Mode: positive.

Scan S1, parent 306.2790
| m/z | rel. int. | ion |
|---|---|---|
| 119.086 | 30 |  |
| 120.056 | 21 |  |
| 128.144 | 14 |  |
| 130.159 | 399 | C8H20N+ |
| 135.081 | 22 |  |
| 137.096 | 44 | C9H13O+ |
| 145.122 | 23 |  |
| 149.133 | 21 |  |
| 161.096 | 13 |  |
| 177.127 | 999 | C12H17O+ |
| 306.279 | 374 | C20H36NO+ precursor |
Interpretation: Likely formula C20H35NO ([M+H]+, ion C20H36NO+). RT = 569 s.
Chance of each structure for C20H35NO [M+H]+: 2-tert-butyl-6-[(dibutylamino)methyl]-4-methylphenol, CCCCN(CCCC)Cc1cc(C)cc(C(C)(C)C)c1O: 0.34 | 2-tert-butyl-4-[(dibutylamino)methyl]-6-methylphenol, CCCCN(CCCC)Cc1cc(C)c(O)c(C(C)(C)C)c1: 0.04 | not listed: 0.62

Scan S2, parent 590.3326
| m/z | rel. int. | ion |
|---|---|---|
| 81.034 | 68 | C5H5O+ |
| 81.071 | 138 | C6H9+ |
| 91.055 | 117 | C7H7+ |
| 93.070 | 193 | C7H9+ |
| 95.050 | 75 | C6H7O+ |
| 95.086 | 127 | C7H11+ |
| 105.070 | 193 | C8H9+ |
| 107.086 | 104 | C8H11+ |
| 109.065 | 93 | C7H9O+ |
| 110.097 | 999 | C7H12N+ |
| 112.112 | 164 | C7H14N+ |
| 119.086 | 114 | C9H11+ |
| 121.102 | 94 | C9H13+ |
| 125.000 | 76 |  |
| 131.086 | 87 | C10H11+ |
| 133.101 | 178 | C10H13+ |
| 135.081 | 105 | C9H11O+ |
| 145.101 | 74 | C11H13+ |
| 152.107 | 218 | C9H14NO+ |
| 161.096 | 68 | C11H13O+ |
| 161.133 | 122 | C12H17+ |
| 178.087 | 141 | C10H12NO2+ |
| 196.097 | 661 | C10H14NO3+ |
| 225.164 | 112 | C17H21+ |
| 546.344 | 146 | C31H48NO7+ (CO2 lost) |
| 554.309 | 72 |  |
| 572.323 | 147 | C32H46NO8+ (H2O lost) |
| 590.332 | 713 | C32H48NO9+ precursor |
Interpretation: The ion is best explained as C32H48NO9+. RT = 576 s

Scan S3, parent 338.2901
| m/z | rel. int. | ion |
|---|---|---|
| 83.086 | 36 |  |
| 85.102 | 39 |  |
| 87.045 | 93 | C4H7O2+ |
| 87.081 | 80 | C5H11O+ |
| 89.060 | 999 |  |
| 103.076 | 116 | C5H11O2+ |
| 107.071 | 33 |  |
| 111.117 | 23 |  |
| 113.133 | 125 | C8H17+ |
| 117.091 | 58 | C6H13O2+ |
| 131.107 | 88 | C7H15O2+ |
| 133.086 | 187 |  |
| 145.122 | 30 |  |
| 147.101 | 40 | C7H15O3+ |
| 157.159 | 123 | C10H21O+ |
| 171.138 | 24 |  |
| 191.128 | 34 |  |
| 198.185 | 43 |  |
| 201.185 | 136 |  |
| 209.139 | 33 |  |
| 215.201 | 81 |  |
| 245.211 | 116 | C14H29O3+ (C3H11NO2 lost) |
| 259.227 | 46 | C15H31O3+ (C2H9NO2 lost) |
| 266.999 | 22 |  |
| 281.051 | 75 |  |
| 283.030 | 89 |  |
| 299.062 | 513 |  |
| 321.264 | 379 | C17H37O5+ (NH3 lost) |
Interpretation: Likely formula C17H36O5 ([M+NH4]+, ion C17H40NO5+). Likely class: Organooxygen compounds. RT = 586 s

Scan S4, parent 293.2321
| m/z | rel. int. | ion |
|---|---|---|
| 81.070 | 53 | C6H9+ |
| 83.086 | 50 | C6H11+ |
| 85.102 | 999 | C6H13+ |
| 87.045 | 73 | C4H7O2+ |
| 87.081 | 62 | C5H11O+ |
| 89.060 | 976 | C4H9O2+ |
| 93.070 | 45 | C7H9+ |
| 95.086 | 61 | C7H11+ |
| 103.076 | 70 | C5H11O2+ |
| 107.086 | 63 | C8H11+ |
| 109.101 | 58 | C8H13+ |
| 119.086 | 45 | C9H11+ |
| 121.101 | 46 | C9H13+ |
| 123.081 | 44 | C8H11O+ |
| 129.128 | 82 | C8H17O+ |
| 131.107 | 68 | C7H15O2+ |
| 133.086 | 76 | C6H13O3+ |
| 133.101 | 45 | C10H13+ |
| 145.101 | 44 | C11H13+ |
| 149.096 | 45 | C10H13O+ |
| 159.117 | 51 | C12H15+ |
| 173.132 | 47 |  |
| 173.154 | 87 | C10H21O2+ |
| 233.153 | 45 |  |
| 247.169 | 62 |  |
| 257.154 | 57 |  |
| 275.165 | 109 |  |
| 275.201 | 80 |  |
Interpretation: Likely formula C15H32O5 ([M+H]+, ion C15H33O5+). Likely class: Organooxygen compounds. RT = 505 s

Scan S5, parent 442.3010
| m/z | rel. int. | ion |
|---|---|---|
| 81.070 | 31 |  |
| 89.060 | 82 | C4H9O2+ |
| 97.065 | 31 |  |
| 99.044 | 39 |  |
| 101.060 | 58 | C5H9O2+ |
| 102.055 | 33 |  |
| 103.076 | 86 | C5H11O2+ |
| 107.086 | 32 |  |
| 115.076 | 69 | C6H11O2+ |
| 117.055 | 999 | C5H9O3+ |
| 117.091 | 145 | C6H13O2+ |
| 131.071 | 456 | C6H11O3+ |
| 132.074 | 79 |  |
| 133.086 | 54 | C6H13O3+ |
| 141.091 | 61 | C8H13O2+ |
| 159.102 | 27 |  |
| 169.122 | 53 | C10H17O2+ |
| 175.097 | 53 | C8H15O4+ |
| 175.134 | 39 |  |
| 246.186 | 29 |  |
| 264.197 | 50 |  |
| 344.295 | 33 |  |
| 361.162 | 30 |  |
| 361.202 | 34 |  |
| 389.157 | 34 |  |
| 389.197 | 30 |  |
| 407.207 | 28 |  |
| 425.273 | 35 |  |
Interpretation: Likely formula C20H40O9 ([M+NH4]+, ion C20H44NO9+). RT = 401 s

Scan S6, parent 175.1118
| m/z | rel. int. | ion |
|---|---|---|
| 79.055 | 16 | C6H7+ (C6H8O lost) |
| 81.071 | 17 | C6H9+ (C6H6O lost) |
| 91.055 | 36 | C7H7+ (C5H8O lost) |
| 93.070 | 19 | C7H9+ (C5H6O lost) |
| 95.050 | 15 | C6H7O+ (C6H8 lost) |
| 95.086 | 7 | C7H11+ (C5H4O lost) |
| 105.034 | 7 | C7H5O+ (C5H10 lost) |
| 105.070 | 125 | C8H9+ (C4H6O lost) |
| 107.049 | 10 | C7H7O+ (C5H8 lost) |
| 107.086 | 10 | C8H11+ (C4H4O lost) |
| 117.070 | 13 | C9H9+ (C3H6O lost) |
| 119.049 | 12 | C8H7O+ (C4H8 lost) |
| 119.086 | 103 | C9H11+ (C3H4O lost) |
| 121.065 | 25 | C8H9O+ (C4H6 lost) |
| 129.070 | 27 | C10H9+ (C2H6O lost) |
| 131.086 | 20 | C10H11+ (C2H4O lost) |
| 133.065 | 89 | C9H9O+ (C3H6 lost) |
| 133.101 | 77 | C10H13+ (C2H2O lost) |
| 141.070 | 11 | C11H9+ (CH6O lost) |
| 142.078 | 141 | C11H10+• |
| 145.065 | 14 | C10H9O+ (C2H6 lost) |
| 145.101 | 142 | C11H13+ (CH2O lost) |
| 146.073 | 17 | C10H10O+• |
| 147.081 | 70 | C10H11O+ (C2H4 lost) |
| 147.117 | 155 | C11H15+ (CO lost) |
| 157.101 | 126 | C12H13+ (H2O lost) |
| 160.088 | 60 | C11H12O+• |
| 175.112 | 999 | C12H15O+ precursor |
Interpretation: The ion is C12H15O+. RT = 491 s

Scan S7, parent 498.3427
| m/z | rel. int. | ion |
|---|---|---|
| 81.071 | 25 |  |
| 83.050 | 57 | C5H7O+ |
| 83.086 | 21 |  |
| 89.060 | 25 |  |
| 93.070 | 22 |  |
| 95.050 | 17 |  |
| 95.086 | 30 |  |
| 98.097 | 52 | C6H12N+ |
| 101.060 | 70 | C5H9O2+ |
| 105.070 | 21 |  |
| 107.086 | 27 |  |
| 112.112 | 999 | C7H14N+ |
| 115.076 | 37 |  |
| 119.086 | 19 |  |
| 121.102 | 24 |  |
| 123.081 | 25 |  |
| 133.086 | 19 |  |
| 133.101 | 19 |  |
| 149.096 | 19 |  |
| 171.138 | 66 | C10H19O2+ |
| 173.118 | 17 |  |
| 223.133 | 157 | C13H19O3+ |
| 266.212 | 23 |  |
| 284.223 | 26 |  |
| 445.257 | 20 |  |
| 462.322 | 145 | C27H44NO5+ (2 H2O lost) |
| 480.332 | 757 | C27H46NO6+ (H2O lost) |
| 498.343 | 746 | C27H48NO7+ precursor |
Interpretation: Likely formula C27H47NO7 ([M+H]+, ion C27H48NO7+). Likely class: Steroids and steroid derivatives. RT = 512 s

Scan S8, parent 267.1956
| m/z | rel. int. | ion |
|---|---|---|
| 81.071 | 174 | C6H9+ |
| 93.070 | 156 | C7H9+ |
| 95.086 | 312 | C7H11+ |
| 107.086 | 282 | C8H11+ |
| 109.102 | 208 | C8H13+ |
| 119.086 | 358 | C9H11+ |
| 121.101 | 290 | C9H13+ |
| 133.101 | 440 | C10H13+ |
| 135.117 | 142 | C10H15+ |
| 147.117 | 426 | C11H15+ |
| 161.133 | 316 | C12H17+ |
| 163.148 | 321 | C12H19+ |
| 165.128 | 180 | C11H17O+ |
| 173.133 | 198 | C13H17+ (C3H10O3 lost) |
| 177.164 | 171 | C13H21+ (C3H6O3 lost) |
| 189.128 | 173 | C13H17O+ (C3H10O2 lost) |
| 189.164 | 451 | C14H21+ (C2H6O3 lost) |
| 203.143 | 168 | C14H19O+ (C2H8O2 lost) |
| 203.180 | 363 | C15H23+ (CH2O2 + H2O lost) |
| 207.174 | 268 | C14H23O+ (C2H4O2 lost) |
| 213.164 | 330 | C16H21+ (3 H2O lost) |
| 221.154 | 168 | C14H21O2+ (C2H6O lost) |
| 221.190 | 192 | C15H25O+ (CH2O2 lost) |
| 231.139 | 172 |  |
| 231.174 | 633 | C16H23O+ (2 H2O lost) |
| 249.149 | 287 |  |
| 249.185 | 999 | C16H25O2+ (H2O lost) |
| 267.196 | 202 | C16H27O3+ precursor |
Interpretation: Likely formula C16H26O3 ([M+H]+, ion C16H27O3+). RT = 488 s

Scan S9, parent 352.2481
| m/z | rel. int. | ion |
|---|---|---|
| 81.071 | 187 | C6H9+ |
| 89.060 | 86 |  |
| 95.086 | 211 | C7H11+ |
| 107.086 | 83 | C8H11+ |
| 109.102 | 103 | C8H13+ |
| 119.086 | 98 | C9H11+ |
| 121.101 | 91 | C9H13+ |
| 133.101 | 117 | C10H13+ |
| 145.101 | 123 | C11H13+ |
| 147.117 | 137 | C11H15+ |
| 159.117 | 173 | C12H15+ |
| 173.133 | 92 | C13H17+ |
| 189.128 | 107 | C13H17O+ |
| 199.148 | 134 |  |
| 207.138 | 204 | C13H19O2+ |
| 213.149 | 156 | C12H21O3+ |
| 213.165 | 104 |  |
| 215.179 | 464 | C16H23+ |
| 227.164 | 158 |  |
| 239.162 | 361 |  |
| 257.190 | 605 | C18H25O+ (C2H9NO3 lost) |
| 259.170 | 92 | C17H23O2+ (C3H11NO2 lost) |
| 261.149 | 125 |  |
| 271.206 | 214 | C19H27O+ (CH7NO3 lost) |
| 275.200 | 202 | C18H27O2+ (C2H7NO2 lost) |
| 299.201 | 503 | C20H27O2+ (2 H2O + NH3 lost) |
| 317.211 | 633 | C20H29O3+ (H2O + NH3 lost) |
| 335.222 | 999 | C20H31O4+ (NH3 lost) |
Interpretation: Ion formula probably C20H34NO4+. RT = 585 s

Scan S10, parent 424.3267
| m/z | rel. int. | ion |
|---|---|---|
| 79.055 | 44 | C6H7+ |
| 81.071 | 226 | C6H9+ |
| 83.086 | 94 | C6H11+ |
| 89.060 | 87 | C4H9O2+ |
| 93.071 | 60 | C7H9+ |
| 95.086 | 78 | C7H11+ |
| 97.065 | 134 | C6H9O+ |
| 97.102 | 49 | C7H13+ |
| 99.045 | 51 | C5H7O2+ |
| 99.081 | 342 | C6H11O+ |
| 101.097 | 111 | C6H13O+ |
| 107.086 | 57 | C8H11+ |
| 109.101 | 93 | C8H13+ |
| 115.076 | 421 | C6H11O2+ |
| 117.055 | 54 | C5H9O3+ |
| 117.091 | 213 | C6H13O2+ |
| 119.086 | 48 | C9H11+ |
| 121.102 | 90 | C9H13+ |
| 133.087 | 53 | C6H13O3+ |
| 155.143 | 398 | C10H19O+ |
| 157.122 | 999 | C9H17O2+ |
| 171.139 | 43 | C10H19O2+ |
| 175.133 | 73 | C9H19O3+ |
| 215.165 | 62 | C12H23O3+ |
| 343.227 | 67 |  |
| 371.221 | 66 |  |
| 389.233 | 67 |  |
| 407.299 | 116 |  |
Interpretation: Likely formula C21H42O7 ([M+NH4]+, ion C21H46NO7+). Likely class: Organooxygen compounds. RT = 542 s.
Chance of each structure for C21H42O7 [M+NH4]+: C=CCOCC(C)OCC(C)OCC(C)OCC(C)OCC(C)OCC(C)O: 0.41 | not listed: 0.59

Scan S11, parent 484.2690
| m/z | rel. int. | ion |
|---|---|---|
| 81.071 | 31 |  |
| 83.086 | 100 | C6H11+ |
| 87.045 | 17 |  |
| 89.060 | 83 |  |
| 95.086 | 26 |  |
| 97.102 | 46 | C7H13+ |
| 98.097 | 999 | C6H12N+ |
| 101.061 | 22 |  |
| 104.107 | 30 |  |
| 107.086 | 11 |  |
| 109.065 | 12 |  |
| 109.102 | 22 |  |
| 112.113 | 16 |  |
| 121.102 | 12 |  |
| 124.076 | 10 |  |
| 131.071 | 15 |  |
| 133.086 | 39 |  |
| 135.081 | 12 |  |
| 145.086 | 57 | C7H13O3+ |
| 166.123 | 470 | C10H16NO+ |
| 177.112 | 12 |  |
| 182.118 | 11 |  |
| 193.086 | 32 |  |
| 287.128 | 15 |  |
| 398.233 | 19 |  |
| 449.345 | 18 |  |
| 466.261 | 46 | C28H36NO5+ (H2O lost) |
| 484.264 | 68 |  |
Interpretation: Formula only (level 4): ion C28H38NO6+; adduct uncertain. RT = 540 s

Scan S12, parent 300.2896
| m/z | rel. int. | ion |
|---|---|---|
| 81.070 | 20 |  |
| 90.995 | 13 |  |
| 95.086 | 27 | C7H11+ |
| 107.086 | 11 |  |
| 109.102 | 13 |  |
| 111.081 | 7 |  |
| 113.060 | 8 |  |
| 121.101 | 7 |  |
| 133.101 | 7 |  |
| 149.036 | 66 |  |
| 159.118 | 8 |  |
| 163.112 | 8 |  |
| 177.127 | 8 |  |
| 181.086 | 13 |  |
| 205.123 | 13 |  |
| 207.101 | 9 |  |
| 212.061 | 14 |  |
| 219.138 | 20 |  |
| 223.133 | 30 |  |
| 225.113 | 12 |  |
| 237.148 | 16 |  |
| 247.133 | 20 |  |
| 264.267 | 8 |  |
| 265.143 | 57 |  |
| 272.082 | 9 |  |
| 282.279 | 555 | C18H36NO+ (H2O lost) |
| 283.154 | 66 |  |
| 300.290 | 999 | C18H38NO2+ precursor |
Interpretation: The ion is C18H38NO2+. RT = 414 s

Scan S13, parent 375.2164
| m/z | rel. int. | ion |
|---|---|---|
| 81.071 | 153 | C6H9+ |
| 91.059 | 158 |  |
| 93.070 | 117 | C7H9+ |
| 95.086 | 155 | C7H11+ |
| 103.055 | 157 | C8H7+ |
| 105.070 | 124 | C8H9+ |
| 107.086 | 134 | C8H11+ |
| 109.102 | 102 | C8H13+ |
| 119.086 | 138 | C9H11+ |
| 121.065 | 148 | C8H9O+ |
| 121.101 | 102 | C9H13+ |
| 123.081 | 101 | C8H11O+ |
| 131.049 | 999 | C9H7O+ |
| 133.101 | 102 | C10H13+ |
| 135.081 | 102 | C9H11O+ |
| 145.101 | 108 | C11H13+ |
| 149.060 | 198 | C9H9O2+ |
| 157.101 | 107 | C12H13+ |
| 177.055 | 126 | C10H9O3+ |
| 195.065 | 257 | C10H11O4+ |
| 197.097 | 108 | C14H13O+ |
| 255.174 | 101 | C18H23O+ |
| 311.164 | 100 | C20H23O3+ (C2H8O2 lost) |
| 311.201 | 234 | C21H27O2+ (CH2O2 + H2O lost) |
| 339.196 | 243 | C22H27O3+ (2 H2O lost) |
| 357.206 | 223 | C22H29O4+ (H2O lost) |
| 359.029 | 325 |  |
| 375.216 | 942 | C22H31O5+ precursor |
Interpretation: The ion is C22H31O5+. RT = 499 s

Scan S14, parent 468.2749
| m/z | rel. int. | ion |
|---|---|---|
| 81.071 | 30 |  |
| 83.086 | 34 |  |
| 86.097 | 17 |  |
| 89.060 | 42 |  |
| 93.070 | 19 |  |
| 95.086 | 33 |  |
| 97.102 | 40 |  |
| 98.097 | 999 | C6H12N+ |
| 101.060 | 21 |  |
| 104.107 | 99 | C5H14NO+ |
| 105.070 | 17 |  |
| 107.086 | 22 |  |
| 109.101 | 29 |  |
| 111.117 | 24 |  |
| 119.086 | 17 |  |
| 121.102 | 20 |  |
| 133.086 | 23 |  |
| 133.102 | 20 |  |
| 135.081 | 20 |  |
| 135.117 | 15 |  |
| 166.123 | 482 | C10H16NO+ |
| 177.091 | 59 | C11H13O2+ |
| 184.073 | 111 | C9H12O4+• |
| 271.133 | 16 |  |
| 296.219 | 30 |  |
| 382.238 | 37 |  |
| 450.263 | 39 |  |
| 468.275 | 94 | C28H38NO5+ precursor |
Interpretation: Level 4: C28H38NO5+. RT = 580 s

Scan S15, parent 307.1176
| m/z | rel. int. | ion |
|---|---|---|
| 81.070 | 35 |  |
| 95.086 | 33 |  |
| 99.044 | 57 | C5H7O2+ |
| 107.086 | 38 |  |
| 109.065 | 34 |  |
| 115.076 | 39 |  |
| 119.086 | 33 |  |
| 121.101 | 34 |  |
| 123.081 | 34 |  |
| 133.101 | 33 |  |
| 135.081 | 34 |  |
| 145.101 | 43 | C11H13+ |
| 151.075 | 40 | C9H11O2+ |
| 201.091 | 33 |  |
| 201.128 | 40 | C14H17O+ |
| 215.107 | 38 |  |
| 217.050 | 999 | C12H9O4+ (C4H10O2 lost) |
| 229.122 | 34 |  |
| 243.139 | 58 |  |
| 247.133 | 49 |  |
| 261.111 | 36 |  |
| 261.149 | 60 |  |
| 271.133 | 39 |  |
| 271.169 | 51 |  |
| 289.107 | 402 | C16H17O5+ (H2O lost) |
| 289.143 | 89 |  |
| 289.179 | 60 |  |
| 307.117 | 187 | C16H19O6+ precursor |
Interpretation: Ion formula probably C16H19O6+. May be an in-source fragment. RT = 405 s

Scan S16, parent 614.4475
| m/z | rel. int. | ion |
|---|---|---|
| 79.055 | 18 |  |
| 81.071 | 22 |  |
| 85.066 | 19 |  |
| 87.045 | 36 |  |
| 87.081 | 20 |  |
| 95.050 | 16 |  |
| 95.086 | 19 |  |
| 97.065 | 280 | C6H9O+ |
| 99.081 | 44 | C6H11O+ |
| 101.097 | 33 |  |
| 107.086 | 22 |  |
| 109.101 | 21 |  |
| 115.076 | 999 | C6H11O2+ |
| 117.091 | 406 | C6H13O2+ |
| 121.102 | 20 |  |
| 131.070 | 18 |  |
| 133.102 | 20 |  |
| 157.123 | 19 |  |
| 173.117 | 38 |  |
| 175.133 | 189 | C9H19O3+ |
| 230.249 | 37 |  |
| 231.078 | 25 |  |
| 233.175 | 74 | C12H25O4+ |
| 244.264 | 41 | C15H34NO+ |
| 289.119 | 28 |  |
| 331.210 | 16 |  |
| 403.231 | 21 |  |
| 542.320 | 17 |  |
Interpretation: Likely formula C30H60O11 ([M+NH4]+, ion C30H64NO11+). RT = 560 s.
Chance of each structure for C30H60O11 [M+NH4]+: CC(O)COC(C)COC(C)COC(C)COC(C)COC(C)COC(C)COC(C)COC(C)COCC1CO1 (in silico): 0.14 | CC(CO)OCC(C)OCC(C)OCC(C)OCC(C)OCC(C)OCC(C)OCC(C)OCC(C)OCC1CO1 (in silico): 0.03 | not listed: 0.83

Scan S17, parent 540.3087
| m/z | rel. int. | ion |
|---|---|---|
| 79.055 | 11 |  |
| 81.034 | 16 |  |
| 81.070 | 17 |  |
| 91.055 | 16 |  |
| 93.070 | 43 | C7H9+ |
| 95.049 | 16 |  |
| 95.086 | 18 |  |
| 98.097 | 18 |  |
| 105.070 | 18 |  |
| 107.086 | 14 |  |
| 109.065 | 22 |  |
| 110.097 | 196 | C7H12N+ |
| 119.086 | 16 |  |
| 123.081 | 10 |  |
| 133.101 | 11 |  |
| 145.101 | 12 |  |
| 146.073 | 999 |  |
| 149.096 | 12 |  |
| 151.075 | 10 |  |
| 161.096 | 14 |  |
| 186.105 | 15 |  |
| 430.335 | 12 |  |
| 466.309 | 21 |  |
| 486.330 | 18 |  |
| 504.343 | 18 |  |
| 512.317 | 12 |  |
| 522.300 | 118 | C28H45NO6P+ (H2O lost) |
| 540.310 | 603 | C28H47NO7P+ precursor |
Interpretation: Best formula C28H46NO7P as [M+H]+; not identified further. RT = 447 s

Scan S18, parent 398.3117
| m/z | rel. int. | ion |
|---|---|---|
| 81.071 | 88 | C6H9+ |
| 89.060 | 67 | C4H9O2+ |
| 93.070 | 70 | C7H9+ |
| 95.086 | 54 | C7H11+ |
| 105.070 | 52 | C8H9+ |
| 107.086 | 56 | C8H11+ |
| 109.102 | 69 | C8H13+ |
| 117.055 | 67 | C5H9O3+ |
| 117.091 | 149 | C6H13O2+ |
| 121.065 | 70 | C8H9O+ |
| 123.081 | 51 | C8H11O+ |
| 125.097 | 67 | C8H13O+ |
| 131.071 | 95 | C6H11O3+ |
| 131.107 | 999 | C7H15O2+ |
| 133.101 | 57 | C10H13+ |
| 135.081 | 52 | C9H11O+ |
| 145.102 | 45 | C11H13+ |
| 175.133 | 60 | C9H19O3+ |
| 189.149 | 110 | C10H21O3+ |
| 271.170 | 47 |  |
| 299.165 | 47 |  |
| 317.175 | 71 |  |
| 335.186 | 54 |  |
| 345.169 | 64 |  |
| 345.203 | 69 |  |
| 363.181 | 84 |  |
| 381.189 | 50 |  |
| 381.284 | 95 |  |
Interpretation: Likely formula C19H40O7 ([M+NH4]+, ion C19H44NO7+). RT = 460 s.
Chance of each structure for C19H40O7 [M+NH4]+: COCC(C)OCC(C)OCC(C)OCC(C)OCC(C)OCC(C)O: 0.10 | COCCCOCCCOCCCOCCCOCCCOCCCO: 0.05 | COC(C)COC(C)COC(C)COC(C)COC(C)COC(C)CO: 0.03 | not listed: 0.82

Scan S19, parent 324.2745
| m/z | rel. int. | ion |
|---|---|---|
| 81.071 | 44 | C6H9+ |
| 89.060 | 64 | C4H9O2+ |
| 93.070 | 39 |  |
| 95.086 | 66 | C7H11+ |
| 97.102 | 75 | C7H13+ |
| 101.097 | 69 | C6H13O+ |
| 105.034 | 110 |  |
| 105.070 | 54 | C8H9+ |
| 107.086 | 61 | C8H11+ |
| 109.102 | 52 | C8H13+ |
| 115.112 | 638 | C7H15O+ |
| 117.091 | 419 | C6H13O2+ |
| 119.086 | 38 |  |
| 121.102 | 36 |  |
| 123.081 | 37 |  |
| 133.102 | 42 | C10H13+ |
| 173.154 | 999 | C10H21O2+ |
| 175.133 | 78 | C9H19O3+ |
| 243.175 | 49 |  |
| 261.185 | 78 |  |
| 271.170 | 57 |  |
| 288.205 | 41 |  |
| 289.180 | 143 |  |
| 289.214 | 34 |  |
| 306.213 | 38 |  |
| 307.154 | 37 |  |
| 307.193 | 106 |  |
| 307.248 | 504 | C16H35O5+ (NH3 lost) |
Interpretation: Likely formula C16H34O5 ([M+NH4]+, ion C16H38NO5+). Likely class: Organooxygen compounds. RT = 537 s.
Chance of each structure for C16H34O5 [M+NH4]+: CCCCOCC(C)OCC(C)OCC(C)OCC(C)O: 0.45 | 3-[3-[3-(3-butoxypropoxy)propoxy]propoxy]propan-1-ol, CCCCOCCCOCCCOCCCOCCCO: 0.16 | 2-[2-[2-(2-butoxypropoxy)propoxy]propoxy]propan-1-ol, CCCCOC(C)COC(C)COC(C)COC(C)CO: 0.04 | not listed: 0.35

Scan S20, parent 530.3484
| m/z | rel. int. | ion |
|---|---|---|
| 81.071 | 269 | C6H9+ |
| 82.066 | 999 | C5H8N+ |
| 93.070 | 264 | C7H9+ |
| 94.066 | 273 | C6H8N+ |
| 95.086 | 243 | C7H11+ |
| 98.097 | 433 | C6H12N+ |
| 105.070 | 213 | C8H9+ |
| 107.086 | 246 | C8H11+ |
| 112.076 | 272 | C6H10NO+ |
| 119.086 | 296 | C9H11+ |
| 121.101 | 352 | C9H13+ |
| 123.081 | 378 | C8H11O+ |
| 131.086 | 212 | C10H11+ |
| 133.101 | 276 | C10H13+ |
| 135.081 | 199 | C9H11O+ |
| 145.101 | 431 | C11H13+ |
| 147.081 | 212 | C10H11O+ |
| 149.096 | 237 | C10H13O+ |
| 157.101 | 224 | C12H13+ |
| 159.117 | 333 | C12H15+ |
| 161.096 | 205 | C11H13O+ |
| 175.112 | 194 | C12H15O+ |
| 177.127 | 215 | C12H17O+ |
| 187.148 | 328 | C14H19+ |
| 219.138 | 195 | C14H19O2+ |
| 476.318 | 432 | C31H42NO3+ (3 H2O lost) |
| 494.328 | 355 | C31H44NO4+ (2 H2O lost) |
| 512.334 | 264 |  |
Interpretation: The ion is C31H48NO6+. RT = 527 s

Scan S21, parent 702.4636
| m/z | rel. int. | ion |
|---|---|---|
| 83.050 | 11 |  |
| 85.065 | 16 |  |
| 87.045 | 11 |  |
| 97.066 | 11 |  |
| 99.081 | 17 |  |
| 103.076 | 110 | C5H11O2+ |
| 104.107 | 11 |  |
| 115.076 | 51 | C6H11O2+ |
| 117.091 | 112 | C6H13O2+ |
| 131.070 | 999 | C6H11O3+ |
| 175.133 | 50 | C9H19O3+ |
| 184.074 | 21 |  |
| 189.112 | 45 | C9H17O4+ |
| 219.159 | 15 |  |
| 233.175 | 12 |  |
| 247.154 | 19 |  |
| 447.348 | 11 |  |
Interpretation: Likely formula C33H64O14 ([M+NH4]+, ion C33H68NO14+). Likely class: Carboxylic acids and derivatives. RT = 578 s

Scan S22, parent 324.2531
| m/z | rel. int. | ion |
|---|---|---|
| 79.055 | 290 | C6H7+ |
| 81.034 | 195 | C5H5O+ |
| 81.071 | 715 | C6H9+ |
| 83.086 | 180 | C6H11+ |
| 91.055 | 306 | C7H7+ |
| 93.070 | 538 | C7H9+ |
| 95.086 | 792 | C7H11+ |
| 96.045 | 559 | C5H6NO+ |
| 97.102 | 195 | C7H13+ |
| 101.060 | 181 | C5H9O2+ |
| 105.070 | 301 | C8H9+ |
| 107.050 | 336 | C7H7O+ |
| 107.086 | 378 | C8H11+ |
| 109.102 | 513 | C8H13+ |
| 119.086 | 290 | C9H11+ |
| 121.102 | 353 | C9H13+ |
| 123.117 | 176 | C9H15+ |
| 133.101 | 340 | C10H13+ |
| 135.117 | 327 | C10H15+ |
| 147.117 | 349 | C11H15+ |
| 149.133 | 180 | C11H17+ |
| 288.232 | 579 | C19H30NO+ (2 H2O lost) |
| 289.144 | 175 |  |
| 289.180 | 184 |  |
| 306.174 | 204 |  |
| 306.243 | 999 | C19H32NO2+ (H2O lost) |
| 307.226 | 361 |  |
| 324.254 | 694 | C19H34NO3+ precursor |
Interpretation: The ion is C19H34NO3+. RT = 470 s

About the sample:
Source given for the study: environmental samples
Mass spectrometer: Q Exactive
Preparation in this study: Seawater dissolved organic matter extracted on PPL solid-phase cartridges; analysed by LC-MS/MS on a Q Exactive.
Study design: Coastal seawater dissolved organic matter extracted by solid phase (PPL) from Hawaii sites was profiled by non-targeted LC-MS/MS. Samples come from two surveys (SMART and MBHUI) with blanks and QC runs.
Setting: coastal survey (SMART)
Material: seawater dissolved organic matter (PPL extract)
Extract: PPL solid phase extraction
Project: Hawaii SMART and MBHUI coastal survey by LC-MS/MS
Tags: DOM, Hawaii, Non-targeted LC-MS/MS
